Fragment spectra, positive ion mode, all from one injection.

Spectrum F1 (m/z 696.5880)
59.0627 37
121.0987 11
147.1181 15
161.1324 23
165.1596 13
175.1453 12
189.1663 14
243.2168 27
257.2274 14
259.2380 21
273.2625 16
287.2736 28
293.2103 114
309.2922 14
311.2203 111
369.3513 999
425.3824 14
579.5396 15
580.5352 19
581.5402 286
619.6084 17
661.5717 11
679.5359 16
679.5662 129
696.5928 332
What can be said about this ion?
The ion is C45H78NO4+. RT 523 s.
Peak assignments: 293.2103 = C18H29O3+; 311.2203 = C18H31O4+; 369.3513 = C27H45+; 679.5662 = C45H75O4+; 696.5928 = precursor

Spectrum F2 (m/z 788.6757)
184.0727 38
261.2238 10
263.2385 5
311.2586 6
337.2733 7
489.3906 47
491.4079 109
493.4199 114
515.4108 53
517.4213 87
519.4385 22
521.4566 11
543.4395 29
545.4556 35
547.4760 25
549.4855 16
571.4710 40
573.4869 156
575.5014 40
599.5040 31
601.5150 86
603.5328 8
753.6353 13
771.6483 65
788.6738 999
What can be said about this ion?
Level 3: TG 46:4 | C49H86O6 | [M+NH4]+. RT 563 s.
Peak assignments: 337.2733 = C21H37O3+; 491.4079 = C31H55O4+; 515.4108 = C33H55O4+; 519.4385 = C33H59O4+; 521.4566 = C33H61O4+; 543.4395 = C35H59O4+; 545.4556 = C35H61O4+; 549.4855 = C35H65O4+; 571.4710 = C37H63O4+; 573.4869 = C37H65O4+; 575.5014 = C37H67O4+; 599.5040 = C39H67O4+; 603.5328 = C39H71O4+; 753.6353 = C49H85O5+; 771.6483 = C49H87O6+; 788.6738 = precursor

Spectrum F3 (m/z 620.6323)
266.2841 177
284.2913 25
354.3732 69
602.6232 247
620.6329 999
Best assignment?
The ion is C41H82NO2+. RT 528 s.
Chance of each structure for C41H81NO2 [M+H]+: CCCCCCCCCCCCCC=CC(O)C(C)NC(=O)CCCCCCCCCCCCCCCCCCCCCC (in silico), p=0.21; other, p=0.79
Peak assignments: 266.2841 = C18H36N+; 354.3732 = C23H48NO+; 602.6232 = C41H80NO+; 620.6329 = precursor

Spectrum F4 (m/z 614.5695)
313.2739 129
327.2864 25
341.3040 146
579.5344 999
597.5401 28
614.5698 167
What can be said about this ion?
Best ion formula, uncertain: C37H76NO5+. RT 504 s.
Peak assignments: 313.2739 = C19H37O3+; 341.3040 = C21H41O3+; 579.5344 = C37H71O4+; 614.5698 = precursor

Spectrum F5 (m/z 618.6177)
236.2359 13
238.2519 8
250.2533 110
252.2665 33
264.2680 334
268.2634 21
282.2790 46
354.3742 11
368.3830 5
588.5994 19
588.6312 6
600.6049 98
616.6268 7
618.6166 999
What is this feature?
The ion is C41H80NO2+. RT 522 s.
Peak assignments: 250.2533 = C17H32N+; 264.2680 = C18H34N+; 268.2634 = C17H34NO+; 282.2790 = C18H36NO+; 600.6049 = C41H78NO+; 618.6166 = precursor

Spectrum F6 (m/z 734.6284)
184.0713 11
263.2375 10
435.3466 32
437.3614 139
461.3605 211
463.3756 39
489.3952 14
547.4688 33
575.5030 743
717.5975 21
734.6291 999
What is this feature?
[M+NH4]+ of TG 42:3, C45H80O6 (rule-based lipid annotation). RT 541 s.
Peak assignments: 435.3466 = C27H47O4+; 437.3614 = C27H49O4+; 461.3605 = C29H49O4+; 463.3756 = C29H51O4+; 547.4688 = C35H63O4+; 575.5030 = C37H67O4+; 734.6291 = precursor

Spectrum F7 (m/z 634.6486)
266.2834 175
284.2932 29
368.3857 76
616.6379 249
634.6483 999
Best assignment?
The ion is C42H84NO2+. RT 541 s.
Chance of each structure for C42H83NO2 [M+H]+: N-[(E,2S,3R)-3-hydroxyoctadec-4-en-2-yl]tetracosanamide, CCCCCCCCCCCCCC=CC(O)C(C)NC(=O)CCCCCCCCCCCCCCCCCCCCCCC, p=0.30; other, p=0.70
Peak assignments: 266.2834 = C18H36N+; 284.2932 = C18H38NO+; 616.6379 = C42H82NO+; 634.6483 = precursor

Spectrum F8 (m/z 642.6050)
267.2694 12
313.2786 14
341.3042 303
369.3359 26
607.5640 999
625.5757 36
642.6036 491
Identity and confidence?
Fragments are those of a diacylglycerol. Mass fits DG 18:0_18:0, C39H76O5, as [M+NH4]+. RT 530 s.
Peak assignments: 341.3042 = C21H41O3+; 607.5640 = C39H75O4+; 642.6036 = precursor

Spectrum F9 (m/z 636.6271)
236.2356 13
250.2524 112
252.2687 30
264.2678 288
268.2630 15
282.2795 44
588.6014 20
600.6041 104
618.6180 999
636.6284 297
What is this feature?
The ion is C41H82NO3+. RT 522 s.
Peak assignments: 250.2524 = C17H32N+; 264.2678 = C18H34N+; 282.2795 = C18H36NO+; 600.6041 = C41H78NO+; 618.6180 = C41H80NO2+; 636.6284 = precursor

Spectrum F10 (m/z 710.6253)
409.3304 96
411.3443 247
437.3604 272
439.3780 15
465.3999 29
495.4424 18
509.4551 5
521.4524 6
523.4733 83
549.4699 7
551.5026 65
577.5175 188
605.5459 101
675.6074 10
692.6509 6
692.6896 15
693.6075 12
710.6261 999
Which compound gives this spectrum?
[M+NH4]+ of TG 40:1, C43H80O6 (rule-based lipid annotation). Sum composition; the individual chains are not resolved. RT 553 s.
Peak assignments: 409.3304 = C25H45O4+; 411.3443 = C25H47O4+; 437.3604 = C27H49O4+; 439.3780 = C27H51O4+; 495.4424 = C31H59O4+; 523.4733 = C33H63O4+; 551.5026 = C35H67O4+; 577.5175 = C37H69O4+; 710.6261 = precursor

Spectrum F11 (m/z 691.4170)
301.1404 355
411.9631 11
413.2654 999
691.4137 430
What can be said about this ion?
The ion is C40H60NaO8+. RT 520 s.
Peak assignments: 301.1404 = C16H22NaO4+; 413.2654 = C24H38NaO4+; 691.4137 = precursor

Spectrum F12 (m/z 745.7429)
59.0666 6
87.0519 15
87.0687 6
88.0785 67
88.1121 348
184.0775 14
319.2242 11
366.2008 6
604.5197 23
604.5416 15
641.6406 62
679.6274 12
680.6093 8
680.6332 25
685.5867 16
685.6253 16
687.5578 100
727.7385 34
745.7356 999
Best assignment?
Not annotated. RT 554 s.

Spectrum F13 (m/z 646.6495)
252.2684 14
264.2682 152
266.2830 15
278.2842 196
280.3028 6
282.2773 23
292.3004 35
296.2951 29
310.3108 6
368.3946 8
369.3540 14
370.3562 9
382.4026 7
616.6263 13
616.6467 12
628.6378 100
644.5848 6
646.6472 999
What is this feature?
The ion is C43H84NO2+. RT 542 s.
Peak assignments: 252.2684 = C17H34N+; 264.2682 = C18H34N+; 266.2830 = C18H36N+; 278.2842 = C19H36N+; 282.2773 = C18H36NO+; 292.3004 = C20H38N+; 296.2951 = C19H38NO+; 628.6378 = C43H82NO+; 646.6472 = precursor

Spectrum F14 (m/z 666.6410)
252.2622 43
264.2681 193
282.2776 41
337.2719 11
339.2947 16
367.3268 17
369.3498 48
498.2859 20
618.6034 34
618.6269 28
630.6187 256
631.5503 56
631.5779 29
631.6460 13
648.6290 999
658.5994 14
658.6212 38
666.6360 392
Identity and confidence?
[M+H]+ of Cer 42:1;O3, C42H83NO4. RT 520 s.
Peak assignments: 264.2681 = C18H34N+; 282.2776 = C18H36NO+; 630.6187 = C42H80NO2+; 648.6290 = C42H82NO3+; 666.6360 = precursor

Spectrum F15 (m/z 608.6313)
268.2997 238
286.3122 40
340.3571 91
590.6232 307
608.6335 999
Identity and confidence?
Likely formula C40H81NO2 ([M+H]+, ion C40H82NO2+). Class: Fatty Acyls. RT 532 s.
Chance of each structure for C40H81NO2 [M+H]+: N-[(2S,3R)-3-hydroxyoctadecan-2-yl]docosanamide, CCCCCCCCCCCCCCCCCCCCCC(=O)NC(C)C(O)CCCCCCCCCCCCCCC, p=0.30; CCCCCCCCCCCCCCCCCCCCCC(=O)NC(CO)CCCCCCCCCCCCCCCC (in silico), p=0.05; other, p=0.65
Peak assignments: 268.2997 = C18H38N+; 340.3571 = C22H46NO+; 590.6232 = C40H80NO+; 608.6335 = precursor

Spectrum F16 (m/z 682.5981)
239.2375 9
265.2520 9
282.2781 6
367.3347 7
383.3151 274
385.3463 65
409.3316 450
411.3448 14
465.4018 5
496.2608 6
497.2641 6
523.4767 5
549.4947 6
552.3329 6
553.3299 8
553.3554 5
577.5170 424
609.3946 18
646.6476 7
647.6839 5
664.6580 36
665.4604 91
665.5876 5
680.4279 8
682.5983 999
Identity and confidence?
Likely formula C41H76O6 ([M+NH4]+, ion C41H80NO6+). RT 530 s.
Peak assignments: 383.3151 = C23H43O4+; 409.3316 = C25H45O4+; 577.5170 = C37H69O4+; 682.5983 = precursor

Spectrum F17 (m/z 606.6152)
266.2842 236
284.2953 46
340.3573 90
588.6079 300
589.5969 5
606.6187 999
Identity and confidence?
The ion is C40H80NO2+. Class: Sphingolipids. RT 512 s.
Peak assignments: 266.2842 = C18H36N+; 284.2953 = C18H38NO+; 340.3573 = C22H46NO+; 588.6079 = C40H78NO+; 606.6187 = precursor

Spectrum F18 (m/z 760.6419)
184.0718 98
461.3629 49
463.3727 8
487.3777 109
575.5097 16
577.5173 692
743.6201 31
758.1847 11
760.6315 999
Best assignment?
Likely formula C47H82O6 ([M+NH4]+, ion C47H86NO6+). RT 556 s.
Peak assignments: 184.0718 = C9H12O4+•; 461.3629 = C29H49O4+; 487.3777 = C31H51O4+; 577.5173 = C37H69O4+; 743.6201 = C47H83O6+

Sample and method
Organism: Homo sapiens
Sample: clinical group: Normoglycemic; material: plasma; neuropathy: no neuropathy; method: reversed-phase LC-MS QTOF positive mode
Data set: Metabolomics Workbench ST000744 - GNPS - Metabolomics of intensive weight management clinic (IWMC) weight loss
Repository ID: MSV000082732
